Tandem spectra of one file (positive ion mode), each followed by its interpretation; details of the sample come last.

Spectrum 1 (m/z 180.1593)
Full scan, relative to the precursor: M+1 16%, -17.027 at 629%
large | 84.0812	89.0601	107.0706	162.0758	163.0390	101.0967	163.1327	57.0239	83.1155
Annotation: Ion formula C8H22NO3+; adduct and structure open. Confidence 0.99. Elutes at 15.2 min. Collision energy 35.
Peak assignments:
- 163.1327 = C8H19O3+ loss of NH3
- 107.0706 = C4H11O3+ loss of C4H11N
- 101.0967 = C6H13O+ loss of C2H9NO2
- 89.0601 = C4H9O2+ loss of C4H13NO
- 84.0812 = C5H10N+ loss of C3H12O3

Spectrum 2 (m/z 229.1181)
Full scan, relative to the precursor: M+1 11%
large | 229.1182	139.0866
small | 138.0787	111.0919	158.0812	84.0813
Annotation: Ion formula C10H17N2O4+; adduct and structure open. Confidence 0.99. Elutes at 15.2 min. Collision energy 35.
Peak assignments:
- 229.1182 = precursor
- 158.0812 = C7H12NO3+ loss of C3H5NO
- 139.0866 = C7H11N2O+ loss of C3H6O3
- 138.0787 = C7H10N2O+•
- 111.0919 = C6H11N2+ loss of C4H6O4
- 84.0813 = C5H10N+ loss of C5H7NO4

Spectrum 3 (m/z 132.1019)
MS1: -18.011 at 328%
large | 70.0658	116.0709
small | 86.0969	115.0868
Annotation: C6H14NO2+; most likely C6H13NO2 as [M+H]+. No structure assigned. Confidence 0.97. Elutes at 15.2 min. Collision energy 35.
Structure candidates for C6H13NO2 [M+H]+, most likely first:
- Leucine, CC(C)CC(N)C(=O)O (0.13)
- other (0.87)
Peak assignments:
- 116.0709 = C5H10NO2+ loss of CH4
- 86.0969 = C5H12N+ loss of CH2O2
- 70.0658 = C4H8N+ loss of C2H6O2

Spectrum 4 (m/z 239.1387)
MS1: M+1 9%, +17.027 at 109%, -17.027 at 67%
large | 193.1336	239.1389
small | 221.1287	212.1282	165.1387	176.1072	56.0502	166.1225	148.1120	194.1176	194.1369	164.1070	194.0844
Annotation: Ion formula C12H19N2O3+; adduct and structure open. Likely class: Carboxylic acids and derivatives. Confidence 0.98. Elutes at 15.2 min. Collision energy 35.
Structure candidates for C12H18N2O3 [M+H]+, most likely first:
- O=C(O)C1C2CNCC(C2)C2CCCC(=O)N21 (0.04)
- 2-amino-6-(2-formyl-5-methylpyrrol-1-yl)hexanoic acid, Cc1ccc(C=O)n1CCCCC(N)C(=O)O (in silico) (0.04)
- O=C(O)C1CC2(CN1)CC1(CCCC1)NC2=O (0.03)
- other (0.89)
Peak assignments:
- 239.1389 = precursor
- 221.1287 = C12H17N2O2+ loss of H2O
- 212.1282 = C11H18NO3+ loss of HCN
- 194.1176 = C11H16NO2+ loss of CH3NO
- 193.1336 = C11H17N2O+ loss of CH2O2
- 176.1072 = C11H14NO+ loss of CH5NO2
- 166.1225 = C10H16NO+ loss of C2H3NO2
- 165.1387 = C10H17N2+ loss of C2H2O3
- 164.1070 = C10H14NO+ loss of C2H5NO2
- 148.1120 = C10H14N+ loss of C2H5NO3
- 56.0502 = C3H6N+ loss of C9H13NO3

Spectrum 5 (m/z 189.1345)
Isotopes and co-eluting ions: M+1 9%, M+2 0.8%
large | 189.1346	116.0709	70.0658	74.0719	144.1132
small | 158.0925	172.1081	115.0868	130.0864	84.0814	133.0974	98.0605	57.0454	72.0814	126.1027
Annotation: Neutral formula C7H16N4O2 ([M+H]+); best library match Targinine, SMILES CNC(=N)NCCCC(N)C(=O)O. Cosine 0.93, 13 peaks. Elutes at 15.2 min. Collision energy 35.
Peak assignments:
- 189.1346 = precursor
- 172.1081 = C7H14N3O2+ loss of NH3
- 158.0925 = C6H12N3O2+ loss of CH5N
- 144.1132 = C6H14N3O+ loss of CH3NO
- 133.0974 = C5H13N2O2+ loss of C2H4N2
- 126.1027 = C6H12N3+ loss of CH5NO2
- 116.0709 = C5H10NO2+ loss of C2H7N3
- 115.0868 = C5H11N2O+ loss of C2H6N2O
- 72.0814 = C4H10N+ loss of C3H7N3O2
- 70.0658 = C4H8N+ loss of C3H9N3O2
- 57.0454 = C2H5N2+ loss of C5H12N2O2

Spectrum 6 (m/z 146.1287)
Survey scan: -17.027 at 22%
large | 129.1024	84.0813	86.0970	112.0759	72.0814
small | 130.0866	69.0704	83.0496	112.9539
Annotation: C6H16N3O+; most likely C6H15N3O as [M+H]+. No structure assigned. Confidence 0.75. Elutes at 15.2 min. Collision energy 35.
Structure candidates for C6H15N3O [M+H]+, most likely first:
- 2-amino-N-(4-aminobutyl)acetamide, NCCCCNC(=O)CN (0.34)
- 2-(4-aminobutylamino)acetamide, NCCCCNCC(N)=O (0.10)
- Lysinamide, NCCCCC(N)C(N)=O (0.09)
- 5-aminopentylurea, NCCCCCNC(N)=O (in silico) (0.07)
- other (0.40)
Peak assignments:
- 129.1024 = C6H13N2O+ loss of NH3
- 86.0970 = C5H12N+ loss of CH4N2O
- 84.0813 = C5H10N+ loss of CH6N2O
- 72.0814 = C4H10N+ loss of C2H6N2O
- 69.0704 = C5H9+ loss of CH7N3O

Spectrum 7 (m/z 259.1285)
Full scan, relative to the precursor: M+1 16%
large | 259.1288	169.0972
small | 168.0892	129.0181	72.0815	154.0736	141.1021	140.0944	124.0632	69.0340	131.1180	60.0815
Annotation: Ion formula C11H19N2O5+; adduct and structure open. Confidence 0.95. Elutes at 15.2 min. Collision energy 35.
Peak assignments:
- 259.1288 = precursor
- 169.0972 = C8H13N2O2+ loss of C3H6O3
- 168.0892 = C8H12N2O2+•
- 141.1021 = C7H13N2O+ loss of C4H6O4
- 131.1180 = C6H15N2O+ loss of C5H4O4
- 129.0181 = C5H5O4+ loss of C6H14N2O
- 72.0815 = C4H10N+ loss of C7H9NO5
- 69.0340 = C4H5O+ loss of C7H14N2O4
- 60.0815 = C3H10N+ loss of C8H9NO5

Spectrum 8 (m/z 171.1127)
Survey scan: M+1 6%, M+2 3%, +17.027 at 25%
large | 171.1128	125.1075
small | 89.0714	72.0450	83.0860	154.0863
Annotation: Ion formula C8H15N2O2+; adduct and structure open. Confidence 0.99. Elutes at 15.2 min. Collision energy 35.
Peak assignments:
- 171.1128 = precursor
- 154.0863 = C8H12NO2+ loss of NH3
- 125.1075 = C7H13N2+ loss of CH2O2
- 89.0714 = C3H9N2O+ loss of C5H6O
- 83.0860 = C6H11+ loss of C2H4N2O2
- 72.0450 = C3H6NO+ loss of C5H9NO

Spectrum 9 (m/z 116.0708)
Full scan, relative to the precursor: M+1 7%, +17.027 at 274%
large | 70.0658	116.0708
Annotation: Ion formula C5H10NO2+; adduct and structure open. Likely class: Carboxylic acids and derivatives. Confidence 1.00. Elutes at 15.2 min. Collision energy 35.
Structure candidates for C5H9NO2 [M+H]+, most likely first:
- Proline, O=C(O)C1CCCN1 (0.18)
- other (0.82)
Peak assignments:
- 116.0708 = precursor
- 70.0658 = C4H8N+ loss of CH2O2

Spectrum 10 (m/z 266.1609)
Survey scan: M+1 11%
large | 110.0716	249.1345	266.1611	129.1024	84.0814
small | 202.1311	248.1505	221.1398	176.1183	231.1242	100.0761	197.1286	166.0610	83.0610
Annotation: C12H20N5O2+; most likely C12H19N5O2 as [M+H]+. No structure assigned. Likely class: Carboxylic acids and derivatives. Confidence 0.75. Elutes at 15.2 min. Collision energy 35.
Structure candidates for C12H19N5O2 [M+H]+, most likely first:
- NCCCCC1NC(=O)C(Cc2cnc[nH]2)NC1=O (in silico) (0.15)
- other (0.85)
Peak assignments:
- 266.1611 = precursor
- 249.1345 = C12H17N4O2+ loss of NH3
- 248.1505 = C12H18N5O+ loss of H2O
- 231.1242 = C12H15N4O+ loss of H2O + NH3
- 202.1311 = C7H16N5O2+ loss of C5H4
- 197.1286 = C10H17N2O2+ loss of C2H3N3
- 176.1183 = C10H14N3+ loss of C2H6N2O2
- 166.0610 = C7H8N3O2+ loss of C5H12N2
- 129.1024 = C6H13N2O+ loss of C6H7N3O
- 110.0716 = C5H8N3+ loss of C7H12N2O2
- 100.0761 = C5H10NO+ loss of C7H10N4O
- 84.0814 = C5H10N+ loss of C7H10N4O2
- 83.0610 = C4H7N2+ loss of C8H13N3O2

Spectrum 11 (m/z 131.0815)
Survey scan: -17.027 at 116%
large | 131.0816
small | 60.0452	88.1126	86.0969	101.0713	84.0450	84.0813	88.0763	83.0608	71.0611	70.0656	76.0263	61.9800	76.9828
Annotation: Ion formula C5H11N2O2+; adduct and structure open. Confidence 0.94. Elutes at 15.2 min. Collision energy 35.
Peak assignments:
- 131.0816 = precursor
- 101.0713 = C4H9N2O+ loss of CH2O
- 88.0763 = C4H10NO+ loss of HNCO
- 84.0450 = C4H6NO+ loss of CH5NO
- 83.0608 = C4H7N2+ loss of CH4O2
- 71.0611 = C3H7N2+ loss of C2H4O2
- 70.0656 = C4H8N+ loss of CH3NO2
- 60.0452 = C2H6NO+ loss of C3H5NO

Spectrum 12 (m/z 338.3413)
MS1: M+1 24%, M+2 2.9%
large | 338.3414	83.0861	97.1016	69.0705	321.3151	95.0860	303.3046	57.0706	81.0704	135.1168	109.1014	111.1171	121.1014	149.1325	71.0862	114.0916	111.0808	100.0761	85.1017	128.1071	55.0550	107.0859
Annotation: Ion formula C22H44NO+; adduct and structure open. Likely class: Fatty Acyls. Confidence 1.00. Elutes at 15.2 min. Collision energy 35.
Peak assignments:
- 338.3414 = precursor
- 321.3151 = C22H41O+ loss of NH3
- 303.3046 = C22H39+ loss of H2O + NH3
- 149.1325 = C11H17+ loss of C11H27NO
- 135.1168 = C10H15+
- 128.1071 = C7H14NO+
- 121.1014 = C9H13+
- 114.0916 = C6H12NO+
- 111.1171 = C8H15+
- 111.0808 = C7H11O+
- 109.1014 = C8H13+
- 107.0859 = C8H11+
- 100.0761 = C5H10NO+
- 97.1016 = C7H13+
- 95.0860 = C7H11+
- 85.1017 = C6H13+
- 83.0861 = C6H11+
- 81.0704 = C6H9+
- 71.0862 = C5H11+
- 69.0705 = C5H9+
- 57.0706 = C4H9+
- 55.0550 = C4H7+

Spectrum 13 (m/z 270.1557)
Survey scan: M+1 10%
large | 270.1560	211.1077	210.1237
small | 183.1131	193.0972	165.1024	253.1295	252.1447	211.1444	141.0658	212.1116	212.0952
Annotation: C11H20N5O3+; most likely C11H19N5O3 as [M+H]+. No structure assigned. Confidence 0.97. Elutes at 15.3 min. Collision energy 35.
Peak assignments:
- 270.1560 = precursor
- 253.1295 = C11H17N4O3+ loss of NH3
- 211.1077 = C10H15N2O3+ loss of CH5N3
- 210.1237 = C10H16N3O2+ loss of CH4N2O
- 193.0972 = C10H13N2O2+ loss of CH7N3O
- 183.1131 = C9H15N2O2+ loss of C2H5N3O
- 165.1024 = C9H13N2O+ loss of C2H7N3O2
- 141.0658 = C6H9N2O2+ loss of C5H11N3O

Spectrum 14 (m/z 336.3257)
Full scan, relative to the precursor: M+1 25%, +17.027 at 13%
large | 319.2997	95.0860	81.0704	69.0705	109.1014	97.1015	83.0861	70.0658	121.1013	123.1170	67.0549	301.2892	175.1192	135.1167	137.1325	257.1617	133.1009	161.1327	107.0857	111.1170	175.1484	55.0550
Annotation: Ion formula C22H42NO+; adduct and structure open. Confidence 0.99. Elutes at 15.3 min. Collision energy 35.
Peak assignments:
- 319.2997 = C22H39O+ loss of NH3
- 301.2892 = C22H37+ loss of H2O + NH3
- 175.1484 = C13H19+ loss of C9H23NO
- 161.1327 = C12H17+ loss of C10H25NO
- 137.1325 = C10H17+ loss of C12H25NO
- 135.1167 = C10H15+
- 133.1009 = C10H13+
- 123.1170 = C9H15+
- 121.1013 = C9H13+
- 111.1170 = C8H15+
- 109.1014 = C8H13+
- 107.0857 = C8H11+
- 97.1015 = C7H13+
- 95.0860 = C7H11+
- 83.0861 = C6H11+
- 81.0704 = C6H9+
- 70.0658 = C4H8N+
- 69.0705 = C5H9+
- 67.0549 = C5H7+
- 55.0550 = C4H7+

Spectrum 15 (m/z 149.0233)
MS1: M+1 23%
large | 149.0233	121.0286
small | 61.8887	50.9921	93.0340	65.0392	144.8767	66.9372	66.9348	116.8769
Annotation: Ion formula C8H5O3+; adduct and structure open. Confidence 0.99. Elutes at 15.3 min. Collision energy 35.
Peak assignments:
- 149.0233 = precursor
- 121.0286 = C7H5O2+ loss of CO
- 93.0340 = C6H5O+ loss of C2O2
- 65.0392 = C5H5+ loss of C3O3

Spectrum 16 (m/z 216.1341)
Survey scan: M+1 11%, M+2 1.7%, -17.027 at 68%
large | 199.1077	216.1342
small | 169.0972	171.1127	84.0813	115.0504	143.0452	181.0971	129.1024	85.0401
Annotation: Ion formula C9H18N3O3+; adduct and structure open. Confidence 0.99. Elutes at 15.3 min. Collision energy 35.
Peak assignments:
- 216.1342 = precursor
- 199.1077 = C9H15N2O3+ loss of NH3
- 181.0971 = C9H13N2O2+ loss of H2O + NH3
- 171.1127 = C8H15N2O2+ loss of CH3NO
- 169.0972 = C8H13N2O2+ loss of CH5NO
- 143.0452 = C5H7N2O3+ loss of C4H11N
- 129.1024 = C6H13N2O+ loss of C3H5NO2
- 115.0504 = C4H7N2O2+ loss of C5H11NO
- 85.0401 = C3H5N2O+ loss of C6H13NO2
- 84.0813 = C5H10N+ loss of C4H8N2O3

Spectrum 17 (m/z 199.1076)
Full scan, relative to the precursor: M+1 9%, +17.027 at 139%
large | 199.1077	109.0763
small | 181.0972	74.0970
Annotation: Ion formula C9H15N2O3+; adduct and structure open. Confidence 0.99. Elutes at 15.3 min. Collision energy 35.
Peak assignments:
- 199.1077 = precursor
- 181.0972 = C9H13N2O2+ loss of H2O
- 109.0763 = C6H9N2+ loss of C3H6O3
- 74.0970 = C4H12N+ loss of C5H3NO3

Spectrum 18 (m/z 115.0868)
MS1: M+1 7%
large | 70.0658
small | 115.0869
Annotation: C5H11N2O+; most likely C5H10N2O as [M+H]+. No structure assigned. Confidence 0.92. Elutes at 15.3 min. Collision energy 35.
Structure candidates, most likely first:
- 3-aminopiperidin-2-one, NC1CCCNC1=O as [M+H]+ (0.23)
- Ornithine, NCCCC(N)C(=O)O as [M+H-H2O]+ (0.18)
- prolinamide, NC(=O)C1CCCN1 as [M+H]+ (0.11)
- other (0.48)
Peak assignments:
- 115.0869 = precursor
- 70.0658 = C4H8N+ loss of CH3NO

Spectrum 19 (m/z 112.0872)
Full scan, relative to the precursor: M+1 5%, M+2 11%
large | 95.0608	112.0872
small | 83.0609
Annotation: Histamine, NCCc1c[nH]cn1; C5H9N3, [M+H]+. No standard was run. Confidence 0.97. Elutes at 15.3 min. Collision energy 35.
Structure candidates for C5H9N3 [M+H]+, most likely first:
- Histamine, NCCc1c[nH]cn1 (0.97)
- other (0.03)
Peak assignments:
- 112.0872 = precursor
- 95.0608 = C5H7N2+ loss of NH3
- 83.0609 = C4H7N2+ loss of CH3N

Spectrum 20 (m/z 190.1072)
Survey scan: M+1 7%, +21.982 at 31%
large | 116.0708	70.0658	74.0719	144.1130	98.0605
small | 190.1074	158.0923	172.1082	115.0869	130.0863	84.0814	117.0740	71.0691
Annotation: Ion formula C8H16NO4+; adduct and structure open. Likely class: Carboxylic acids and derivatives. Confidence 0.99. Elutes at 15.3 min. Collision energy 35.
Peak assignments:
- 190.1074 = precursor
- 130.0863 = C6H12NO2+ loss of C2H4O2
- 116.0708 = C5H10NO2+ loss of C3H6O2
- 98.0605 = C5H8NO+ loss of C3H8O3
- 84.0814 = C5H10N+ loss of C3H6O4
- 70.0658 = C4H8N+ loss of C4H8O4

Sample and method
Organism: Bacteroides fragilis
Mass spectrometer: Thermo Q-Exactive HF
Sample metadata: method: HILIC-HRMS; strain: ATCC 25285; time: 24 h; material: microbial cells; treatment: 13C-labelled inulin tracer; sample source: Bacteroides fragilis cells
Project: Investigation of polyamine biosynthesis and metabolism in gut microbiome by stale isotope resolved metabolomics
